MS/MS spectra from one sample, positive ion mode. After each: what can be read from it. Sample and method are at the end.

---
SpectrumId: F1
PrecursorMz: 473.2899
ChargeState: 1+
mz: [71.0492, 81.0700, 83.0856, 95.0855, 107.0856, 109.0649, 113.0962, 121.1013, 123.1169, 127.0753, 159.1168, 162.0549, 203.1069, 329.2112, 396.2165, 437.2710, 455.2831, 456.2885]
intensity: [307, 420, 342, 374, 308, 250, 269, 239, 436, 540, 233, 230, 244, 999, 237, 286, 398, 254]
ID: Ion formula C28H41O6+; adduct and structure open. Elutes at 298 s.
Fragment ions: m/z 71.0492 C4H7O+; m/z 81.0700 C6H9+; m/z 83.0856 C6H11+; m/z 95.0855 C7H11+; m/z 107.0856 C8H11+; m/z 109.0649 C7H9O+; m/z 113.0962 C7H13O+; m/z 121.1013 C9H13+; m/z 123.1169 C9H15+; m/z 127.0753 C7H11O2+; m/z 159.1168 C12H15+; m/z 203.1069 C13H15O2+; m/z 329.2112 C21H29O3+; m/z 456.2885 C28H40O5+•

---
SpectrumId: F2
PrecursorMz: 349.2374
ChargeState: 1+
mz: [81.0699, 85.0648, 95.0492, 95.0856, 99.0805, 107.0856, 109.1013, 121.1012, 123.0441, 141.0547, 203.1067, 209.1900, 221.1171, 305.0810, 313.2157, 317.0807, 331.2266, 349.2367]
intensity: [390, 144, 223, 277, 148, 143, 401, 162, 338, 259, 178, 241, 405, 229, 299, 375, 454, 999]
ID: Ion formula C21H33O4+; adduct and structure open. Elutes at 299 s.
Fragment ions: m/z 81.0699 C6H9+; m/z 85.0648 C5H9O+; m/z 95.0492 C6H7O+; m/z 95.0856 C7H11+; m/z 99.0805 C6H11O+; m/z 107.0856 C8H11+; m/z 109.1013 C8H13+; m/z 121.1012 C9H13+; m/z 123.0441 C7H7O2+; m/z 141.0547 C7H9O3+; m/z 203.1067 C13H15O2+; m/z 209.1900 C14H25O+; m/z 221.1171 C13H17O3+; m/z 313.2157 C21H29O2+; m/z 331.2266 C21H31O3+; m/z 349.2367 C21H33O4+ (precursor)

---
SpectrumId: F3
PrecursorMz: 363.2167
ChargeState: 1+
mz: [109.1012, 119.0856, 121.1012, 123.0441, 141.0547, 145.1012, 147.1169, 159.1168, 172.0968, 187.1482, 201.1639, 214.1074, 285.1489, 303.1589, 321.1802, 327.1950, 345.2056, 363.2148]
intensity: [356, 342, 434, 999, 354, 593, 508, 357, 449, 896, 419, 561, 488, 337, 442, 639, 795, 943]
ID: Likely formula C21H30O5 ([M+H]+, ion C21H31O5+). Elutes at 299 s.
Fragment ions: m/z 109.1012 C8H13+; m/z 119.0856 C9H11+; m/z 121.1012 C9H13+; m/z 123.0441 C7H7O2+; m/z 141.0547 C7H9O3+; m/z 145.1012 C11H13+; m/z 147.1169 C11H15+; m/z 159.1168 C12H15+; m/z 187.1482 C14H19+; m/z 201.1639 C15H21+; m/z 285.1489 C18H21O3+; m/z 303.1589 C18H23O4+; m/z 327.1950 C21H27O3+; m/z 345.2056 C21H29O4+; m/z 363.2148 C21H31O5+ (precursor)

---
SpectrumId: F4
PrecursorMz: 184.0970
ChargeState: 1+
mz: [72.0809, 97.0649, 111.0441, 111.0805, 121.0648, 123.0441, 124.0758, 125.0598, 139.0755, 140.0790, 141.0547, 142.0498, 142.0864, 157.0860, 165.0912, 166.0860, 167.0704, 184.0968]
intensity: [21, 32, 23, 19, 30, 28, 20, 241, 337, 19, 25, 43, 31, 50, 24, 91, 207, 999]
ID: Likely formula C9H13NO3 ([M+H]+, ion C9H14NO3+). Elutes at 300 s.
Fragment ions: m/z 72.0809 C4H10N+; m/z 97.0649 C6H9O+; m/z 111.0441 C6H7O2+; m/z 111.0805 C7H11O+; m/z 121.0648 C8H9O+; m/z 123.0441 C7H7O2+; m/z 124.0758 C7H10NO+; m/z 125.0598 C7H9O2+; m/z 139.0755 C8H11O2+; m/z 141.0547 C7H9O3+; m/z 142.0498 C6H8NO3+; m/z 142.0864 C7H12NO2+; m/z 157.0860 C8H13O3+; m/z 166.0860 C9H12NO2+; m/z 167.0704 C9H11O3+; m/z 184.0968 C9H14NO3+ (precursor)
Structure candidates for C9H13NO3 [M+H]+, most likely first: 3-Aipta, CC(=O)C1=C(O)C(C(C)C)NC1=O: 0.15; something else: 0.85

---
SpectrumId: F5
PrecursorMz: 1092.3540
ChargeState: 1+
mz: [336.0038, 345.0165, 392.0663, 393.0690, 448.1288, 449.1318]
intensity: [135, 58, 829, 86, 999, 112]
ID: Unassigned. Elutes at 300 s.

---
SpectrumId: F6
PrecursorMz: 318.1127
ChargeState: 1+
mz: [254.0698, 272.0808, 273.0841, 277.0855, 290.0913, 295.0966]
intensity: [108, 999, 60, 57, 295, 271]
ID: No annotation. Elutes at 303 s.

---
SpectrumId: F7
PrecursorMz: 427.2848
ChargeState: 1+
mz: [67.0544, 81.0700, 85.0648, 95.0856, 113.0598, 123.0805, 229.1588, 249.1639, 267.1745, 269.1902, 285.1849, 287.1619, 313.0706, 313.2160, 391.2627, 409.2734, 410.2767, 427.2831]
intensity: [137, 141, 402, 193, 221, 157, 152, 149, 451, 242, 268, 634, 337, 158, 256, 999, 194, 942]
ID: Ion formula C27H39O4+; adduct and structure open. Class: Steroids and steroid derivatives. Elutes at 304 s.
Fragment ions: m/z 67.0544 C5H7+; m/z 81.0700 C6H9+; m/z 85.0648 C5H9O+; m/z 95.0856 C7H11+; m/z 113.0598 C6H9O2+; m/z 123.0805 C8H11O+; m/z 229.1588 C16H21O+; m/z 249.1639 C19H21+; m/z 267.1745 C19H23O+; m/z 269.1902 C19H25O+; m/z 285.1849 C19H25O2+; m/z 313.2160 C21H29O2+; m/z 391.2627 C27H35O2+; m/z 409.2734 C27H37O3+; m/z 427.2831 C27H39O4+ (precursor)

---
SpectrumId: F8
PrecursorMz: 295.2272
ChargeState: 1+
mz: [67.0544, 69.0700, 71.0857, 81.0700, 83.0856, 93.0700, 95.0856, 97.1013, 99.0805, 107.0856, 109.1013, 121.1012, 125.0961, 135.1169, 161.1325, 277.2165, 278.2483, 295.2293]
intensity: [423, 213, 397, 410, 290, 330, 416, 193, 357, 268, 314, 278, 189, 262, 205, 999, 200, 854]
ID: Level 3: C18H30O3 | [M+H]+ | FA 18:3;O or isomer. Compound class: fatty acid. Elutes at 304 s.
Fragment ions: m/z 67.0544 C5H7+; m/z 69.0700 C5H9+; m/z 71.0857 C5H11+; m/z 81.0700 C6H9+; m/z 83.0856 C6H11+; m/z 93.0700 C7H9+; m/z 95.0856 C7H11+; m/z 97.1013 C7H13+; m/z 99.0805 C6H11O+; m/z 107.0856 C8H11+; m/z 109.1013 C8H13+; m/z 121.1012 C9H13+; m/z 125.0961 C8H13O+; m/z 135.1169 C10H15+; m/z 161.1325 C12H17+; m/z 277.2165 C18H29O2+; m/z 295.2293 C18H31O3+ (precursor)

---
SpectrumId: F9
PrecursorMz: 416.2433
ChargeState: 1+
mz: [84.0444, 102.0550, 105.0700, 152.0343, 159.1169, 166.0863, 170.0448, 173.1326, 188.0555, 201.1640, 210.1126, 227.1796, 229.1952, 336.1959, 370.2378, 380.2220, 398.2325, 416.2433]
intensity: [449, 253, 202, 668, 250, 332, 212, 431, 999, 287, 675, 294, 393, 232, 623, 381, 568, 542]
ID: Ion formula C24H34NO5+; adduct and structure open. Elutes at 305 s.
Fragment ions: m/z 84.0444 C4H6NO+; m/z 102.0550 C4H8NO2+; m/z 105.0700 C8H9+; m/z 152.0343 C7H6NO3+; m/z 159.1169 C12H15+; m/z 166.0863 C9H12NO2+; m/z 170.0448 C7H8NO4+; m/z 173.1326 C13H17+; m/z 188.0555 C7H10NO5+; m/z 201.1640 C15H21+; m/z 210.1126 C11H16NO3+; m/z 227.1796 C17H23+; m/z 229.1952 C17H25+; m/z 336.1959 C22H26NO2+; m/z 370.2378 C23H32NO3+; m/z 380.2220 C24H30NO3+; m/z 398.2325 C24H32NO4+; m/z 416.2433 C24H34NO5+ (precursor)

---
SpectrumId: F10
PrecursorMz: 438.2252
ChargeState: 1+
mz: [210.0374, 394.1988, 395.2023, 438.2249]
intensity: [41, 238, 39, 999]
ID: Likely formula C24H33NO5 ([M+Na]+, ion C24H33NNaO5+). Elutes at 305 s.
Fragment ions: m/z 210.0374 C7H9NNaO5+; m/z 394.1988 C22H29NNaO4+; m/z 438.2249 C24H33NNaO5+ (precursor)

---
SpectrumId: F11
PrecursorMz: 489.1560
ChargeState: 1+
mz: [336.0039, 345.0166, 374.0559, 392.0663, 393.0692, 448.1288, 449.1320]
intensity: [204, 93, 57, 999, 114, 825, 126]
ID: No annotation. Elutes at 305 s.

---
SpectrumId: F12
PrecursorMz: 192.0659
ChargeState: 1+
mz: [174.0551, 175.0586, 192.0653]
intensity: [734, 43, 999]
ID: Ion formula C10H10NO3+; adduct and structure open. Elutes at 307 s.
Fragment ions: m/z 174.0551 C10H8NO2+; m/z 192.0653 C10H10NO3+ (precursor)

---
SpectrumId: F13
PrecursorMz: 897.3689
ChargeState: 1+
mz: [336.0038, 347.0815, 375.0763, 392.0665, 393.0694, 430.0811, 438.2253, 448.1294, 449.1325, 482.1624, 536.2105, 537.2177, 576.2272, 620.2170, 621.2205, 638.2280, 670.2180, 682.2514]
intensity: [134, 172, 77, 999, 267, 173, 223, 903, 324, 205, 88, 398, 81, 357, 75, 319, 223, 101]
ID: Unknown. Elutes at 309 s.

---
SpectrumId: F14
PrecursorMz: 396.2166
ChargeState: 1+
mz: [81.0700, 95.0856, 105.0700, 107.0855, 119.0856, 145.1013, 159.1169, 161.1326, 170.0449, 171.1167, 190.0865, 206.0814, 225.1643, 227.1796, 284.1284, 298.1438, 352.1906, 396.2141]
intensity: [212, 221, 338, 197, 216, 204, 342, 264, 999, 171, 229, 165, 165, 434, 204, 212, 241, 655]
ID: Not annotated. Elutes at 309 s.

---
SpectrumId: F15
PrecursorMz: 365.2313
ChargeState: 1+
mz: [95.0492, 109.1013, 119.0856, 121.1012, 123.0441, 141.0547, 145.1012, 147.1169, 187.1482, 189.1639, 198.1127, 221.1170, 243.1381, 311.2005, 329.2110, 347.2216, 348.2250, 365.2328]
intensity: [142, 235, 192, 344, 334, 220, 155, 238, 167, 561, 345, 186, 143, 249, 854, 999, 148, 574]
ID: Likely formula C21H32O5 ([M+H]+, ion C21H33O5+). Elutes at 309 s.
Fragment ions: m/z 95.0492 C6H7O+; m/z 109.1013 C8H13+; m/z 119.0856 C9H11+; m/z 121.1012 C9H13+; m/z 123.0441 C7H7O2+; m/z 141.0547 C7H9O3+; m/z 145.1012 C11H13+; m/z 147.1169 C11H15+; m/z 187.1482 C14H19+; m/z 189.1639 C14H21+; m/z 221.1170 C13H17O3+; m/z 311.2005 C21H27O2+; m/z 329.2110 C21H29O3+; m/z 347.2216 C21H31O4+; m/z 365.2328 C21H33O5+ (precursor)

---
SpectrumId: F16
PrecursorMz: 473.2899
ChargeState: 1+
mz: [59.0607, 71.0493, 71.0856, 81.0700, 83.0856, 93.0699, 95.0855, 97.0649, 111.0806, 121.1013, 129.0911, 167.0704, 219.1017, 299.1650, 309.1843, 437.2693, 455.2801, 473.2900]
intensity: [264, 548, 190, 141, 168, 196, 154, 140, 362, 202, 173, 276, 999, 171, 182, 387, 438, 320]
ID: Ion formula C28H41O6+; adduct and structure open. Elutes at 311 s.
Fragment ions: m/z 71.0493 C4H7O+; m/z 71.0856 C5H11+; m/z 81.0700 C6H9+; m/z 83.0856 C6H11+; m/z 93.0699 C7H9+; m/z 95.0855 C7H11+; m/z 97.0649 C6H9O+; m/z 111.0806 C7H11O+; m/z 121.1013 C9H13+; m/z 129.0911 C7H13O2+; m/z 167.0704 C9H11O3+; m/z 219.1017 C13H15O3+; m/z 299.1650 C19H23O3+; m/z 309.1843 C21H25O2+; m/z 437.2693 C28H37O4+; m/z 455.2801 C28H39O5+; m/z 473.2900 C28H41O6+ (precursor)

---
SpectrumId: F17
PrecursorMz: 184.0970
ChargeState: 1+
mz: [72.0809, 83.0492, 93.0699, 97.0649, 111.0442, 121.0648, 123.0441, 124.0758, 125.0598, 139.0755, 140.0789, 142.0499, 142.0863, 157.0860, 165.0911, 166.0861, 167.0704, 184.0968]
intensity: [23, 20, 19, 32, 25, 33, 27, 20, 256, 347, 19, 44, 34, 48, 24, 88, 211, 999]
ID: Likely formula C9H13NO3 ([M+H]+, ion C9H14NO3+). Elutes at 311 s.
Fragment ions: m/z 72.0809 C4H10N+; m/z 83.0492 C5H7O+; m/z 93.0699 C7H9+; m/z 97.0649 C6H9O+; m/z 111.0442 C6H7O2+; m/z 121.0648 C8H9O+; m/z 123.0441 C7H7O2+; m/z 124.0758 C7H10NO+; m/z 125.0598 C7H9O2+; m/z 139.0755 C8H11O2+; m/z 142.0499 C6H8NO3+; m/z 142.0863 C7H12NO2+; m/z 157.0860 C8H13O3+; m/z 166.0861 C9H12NO2+; m/z 167.0704 C9H11O3+; m/z 184.0968 C9H14NO3+ (precursor)
Structure candidates for C9H13NO3 [M+H]+, most likely first: 3-Aipta, CC(=O)C1=C(O)C(C(C)C)NC1=O: 0.15; something else: 0.85

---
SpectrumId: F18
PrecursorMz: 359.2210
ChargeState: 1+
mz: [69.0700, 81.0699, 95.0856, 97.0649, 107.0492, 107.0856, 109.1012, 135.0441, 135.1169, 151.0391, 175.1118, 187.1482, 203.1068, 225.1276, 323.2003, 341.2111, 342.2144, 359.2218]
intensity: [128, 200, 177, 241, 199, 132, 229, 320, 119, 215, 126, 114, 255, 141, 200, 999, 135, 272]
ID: Ion formula C22H31O4+; adduct and structure open. Elutes at 313 s.
Fragment ions: m/z 69.0700 C5H9+; m/z 81.0699 C6H9+; m/z 95.0856 C7H11+; m/z 97.0649 C6H9O+; m/z 107.0492 C7H7O+; m/z 107.0856 C8H11+; m/z 109.1012 C8H13+; m/z 135.0441 C8H7O2+; m/z 135.1169 C10H15+; m/z 151.0391 C8H7O3+; m/z 175.1118 C12H15O+; m/z 187.1482 C14H19+; m/z 203.1068 C13H15O2+; m/z 225.1276 C16H17O+; m/z 323.2003 C22H27O2+; m/z 341.2111 C22H29O3+; m/z 359.2218 C22H31O4+ (precursor)

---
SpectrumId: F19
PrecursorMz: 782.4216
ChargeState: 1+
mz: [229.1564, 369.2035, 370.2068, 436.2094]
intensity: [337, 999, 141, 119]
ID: Not annotated. Elutes at 314 s.

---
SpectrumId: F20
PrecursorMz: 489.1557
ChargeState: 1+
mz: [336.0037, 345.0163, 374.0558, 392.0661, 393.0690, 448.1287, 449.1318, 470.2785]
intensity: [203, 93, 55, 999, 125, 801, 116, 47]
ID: Unknown. Elutes at 315 s.

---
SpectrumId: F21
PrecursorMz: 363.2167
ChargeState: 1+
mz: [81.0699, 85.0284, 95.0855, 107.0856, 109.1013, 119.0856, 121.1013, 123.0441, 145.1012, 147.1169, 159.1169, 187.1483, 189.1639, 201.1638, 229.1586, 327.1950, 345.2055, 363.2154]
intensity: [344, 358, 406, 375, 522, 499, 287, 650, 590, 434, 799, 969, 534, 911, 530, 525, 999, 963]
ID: Ion formula C21H31O5+; adduct and structure open. Elutes at 316 s.
Fragment ions: m/z 81.0699 C6H9+; m/z 85.0284 C4H5O2+; m/z 95.0855 C7H11+; m/z 107.0856 C8H11+; m/z 109.1013 C8H13+; m/z 119.0856 C9H11+; m/z 121.1013 C9H13+; m/z 123.0441 C7H7O2+; m/z 145.1012 C11H13+; m/z 147.1169 C11H15+; m/z 159.1169 C12H15+; m/z 187.1483 C14H19+; m/z 189.1639 C14H21+; m/z 201.1638 C15H21+; m/z 229.1586 C16H21O+; m/z 327.1950 C21H27O3+; m/z 345.2055 C21H29O4+; m/z 363.2154 C21H31O5+ (precursor)

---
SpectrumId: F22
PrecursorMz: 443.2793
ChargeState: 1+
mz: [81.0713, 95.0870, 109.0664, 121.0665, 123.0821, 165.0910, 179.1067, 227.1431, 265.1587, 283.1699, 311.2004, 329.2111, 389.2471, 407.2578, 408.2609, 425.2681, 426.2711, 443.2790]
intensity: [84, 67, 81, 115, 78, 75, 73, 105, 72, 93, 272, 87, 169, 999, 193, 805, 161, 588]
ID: Ion formula C27H39O5+; adduct and structure open. Elutes at 316 s.
Fragment ions: m/z 165.0910 C10H13O2+; m/z 179.1067 C11H15O2+; m/z 227.1431 C16H19O+; m/z 265.1587 C19H21O+; m/z 283.1699 C19H23O2+; m/z 311.2004 C21H27O2+; m/z 329.2111 C21H29O3+; m/z 389.2471 C27H33O2+; m/z 407.2578 C27H35O3+; m/z 425.2681 C27H37O4+; m/z 443.2790 C27H39O5+ (precursor)

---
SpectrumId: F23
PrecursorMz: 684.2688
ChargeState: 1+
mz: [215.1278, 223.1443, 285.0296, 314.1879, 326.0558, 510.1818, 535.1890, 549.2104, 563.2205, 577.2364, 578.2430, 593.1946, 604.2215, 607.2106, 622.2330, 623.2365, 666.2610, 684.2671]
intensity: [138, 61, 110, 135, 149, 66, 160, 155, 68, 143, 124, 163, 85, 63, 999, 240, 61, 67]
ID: The ion is best explained as C31H36F2N9O7+. Elutes at 317 s.
Fragment ions: m/z 215.1278 C11H19O4+; m/z 223.1443 C12H19N2O2+; m/z 549.2104 C27H29N6O7+; m/z 563.2205 C29H29F2N6O4+; m/z 577.2364 C30H31F2N6O4+; m/z 607.2106 C30H29F2N6O6+; m/z 622.2330 C29H30F2N9O5+; m/z 666.2610 C31H34F2N9O6+; m/z 684.2671 C31H36F2N9O7+ (precursor)

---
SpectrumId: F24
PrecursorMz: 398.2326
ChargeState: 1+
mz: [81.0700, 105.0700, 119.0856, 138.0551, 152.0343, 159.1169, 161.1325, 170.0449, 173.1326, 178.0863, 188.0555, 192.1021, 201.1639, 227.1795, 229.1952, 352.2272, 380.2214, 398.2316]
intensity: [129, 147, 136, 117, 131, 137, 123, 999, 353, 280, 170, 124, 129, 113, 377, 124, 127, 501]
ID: Ion formula C24H32NO4+; adduct and structure open. Elutes at 320 s.
Fragment ions: m/z 81.0700 C6H9+; m/z 105.0700 C8H9+; m/z 119.0856 C9H11+; m/z 138.0551 C7H8NO2+; m/z 152.0343 C7H6NO3+; m/z 159.1169 C12H15+; m/z 161.1325 C12H17+; m/z 170.0449 C7H8NO4+; m/z 173.1326 C13H17+; m/z 178.0863 C10H12NO2+; m/z 192.1021 C11H14NO2+; m/z 201.1639 C15H21+; m/z 227.1795 C17H23+; m/z 229.1952 C17H25+; m/z 352.2272 C23H30NO2+; m/z 380.2214 C24H30NO3+; m/z 398.2316 C24H32NO4+ (precursor)

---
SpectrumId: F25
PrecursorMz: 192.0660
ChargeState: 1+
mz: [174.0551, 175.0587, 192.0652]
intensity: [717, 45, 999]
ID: Ion formula C10H10NO3+; adduct and structure open. Elutes at 320 s.
Fragment ions: m/z 174.0551 C10H8NO2+; m/z 192.0652 C10H10NO3+ (precursor)

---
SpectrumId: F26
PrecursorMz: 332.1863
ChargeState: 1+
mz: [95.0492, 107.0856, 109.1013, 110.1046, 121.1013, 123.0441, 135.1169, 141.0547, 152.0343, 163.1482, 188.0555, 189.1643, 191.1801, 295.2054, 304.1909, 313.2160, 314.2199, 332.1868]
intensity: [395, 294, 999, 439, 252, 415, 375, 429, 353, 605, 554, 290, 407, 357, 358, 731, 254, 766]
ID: Ion formula C19H26NO4+; adduct and structure open. Elutes at 320 s.
Fragment ions: m/z 95.0492 C6H7O+; m/z 107.0856 C8H11+; m/z 109.1013 C8H13+; m/z 121.1013 C9H13+; m/z 123.0441 C7H7O2+; m/z 135.1169 C10H15+; m/z 141.0547 C7H9O3+; m/z 152.0343 C7H6NO3+; m/z 163.1482 C12H19+; m/z 189.1643 C14H21+; m/z 191.1801 C14H23+; m/z 304.1909 C18H26NO3+; m/z 332.1868 C19H26NO4+ (precursor)

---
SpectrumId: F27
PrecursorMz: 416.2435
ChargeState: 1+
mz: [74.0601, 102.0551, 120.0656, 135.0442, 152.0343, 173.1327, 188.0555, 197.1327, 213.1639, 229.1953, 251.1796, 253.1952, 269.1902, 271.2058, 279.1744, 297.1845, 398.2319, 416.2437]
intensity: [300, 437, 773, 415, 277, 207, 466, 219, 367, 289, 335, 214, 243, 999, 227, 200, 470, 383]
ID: Ion formula C24H34NO5+; adduct and structure open. Elutes at 322 s.
Fragment ions: m/z 74.0601 C3H8NO+; m/z 102.0551 C4H8NO2+; m/z 120.0656 C4H10NO3+; m/z 135.0442 C8H7O2+; m/z 152.0343 C7H6NO3+; m/z 173.1327 C13H17+; m/z 188.0555 C7H10NO5+; m/z 197.1327 C15H17+; m/z 213.1639 C16H21+; m/z 229.1953 C17H25+; m/z 251.1796 C19H23+; m/z 253.1952 C19H25+; m/z 269.1902 C19H25O+; m/z 271.2058 C19H27O+; m/z 279.1744 C20H23O+; m/z 297.1845 C20H25O2+; m/z 398.2319 C24H32NO4+; m/z 416.2437 C24H34NO5+ (precursor)

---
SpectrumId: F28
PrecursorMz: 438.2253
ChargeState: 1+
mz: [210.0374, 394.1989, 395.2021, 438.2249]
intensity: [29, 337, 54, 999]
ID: Likely formula C24H33NO5 ([M+Na]+, ion C24H33NNaO5+). Elutes at 322 s.
Fragment ions: m/z 210.0374 C7H9NNaO5+; m/z 394.1989 C22H29NNaO4+; m/z 438.2249 C24H33NNaO5+ (precursor)

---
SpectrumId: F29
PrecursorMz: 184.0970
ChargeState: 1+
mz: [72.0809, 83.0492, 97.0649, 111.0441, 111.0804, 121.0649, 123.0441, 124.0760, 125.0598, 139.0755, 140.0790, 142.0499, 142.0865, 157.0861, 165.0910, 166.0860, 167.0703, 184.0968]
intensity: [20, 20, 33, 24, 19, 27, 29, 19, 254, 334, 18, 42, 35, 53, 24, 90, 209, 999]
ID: Likely formula C9H13NO3 ([M+H]+, ion C9H14NO3+). Elutes at 323 s.
Fragment ions: m/z 72.0809 C4H10N+; m/z 83.0492 C5H7O+; m/z 97.0649 C6H9O+; m/z 111.0441 C6H7O2+; m/z 111.0804 C7H11O+; m/z 121.0649 C8H9O+; m/z 123.0441 C7H7O2+; m/z 124.0760 C7H10NO+; m/z 125.0598 C7H9O2+; m/z 139.0755 C8H11O2+; m/z 142.0499 C6H8NO3+; m/z 142.0865 C7H12NO2+; m/z 157.0861 C8H13O3+; m/z 166.0860 C9H12NO2+; m/z 167.0703 C9H11O3+; m/z 184.0968 C9H14NO3+ (precursor)
Structure candidates for C9H13NO3 [M+H]+, most likely first: 3-Aipta, CC(=O)C1=C(O)C(C(C)C)NC1=O: 0.15; something else: 0.85

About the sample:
Source: Alternaria
Acquired on: Q Exactive
Sample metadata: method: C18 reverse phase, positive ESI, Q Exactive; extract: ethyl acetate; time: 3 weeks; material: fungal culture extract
Title: Chemical and Genetic Fungal Diversity
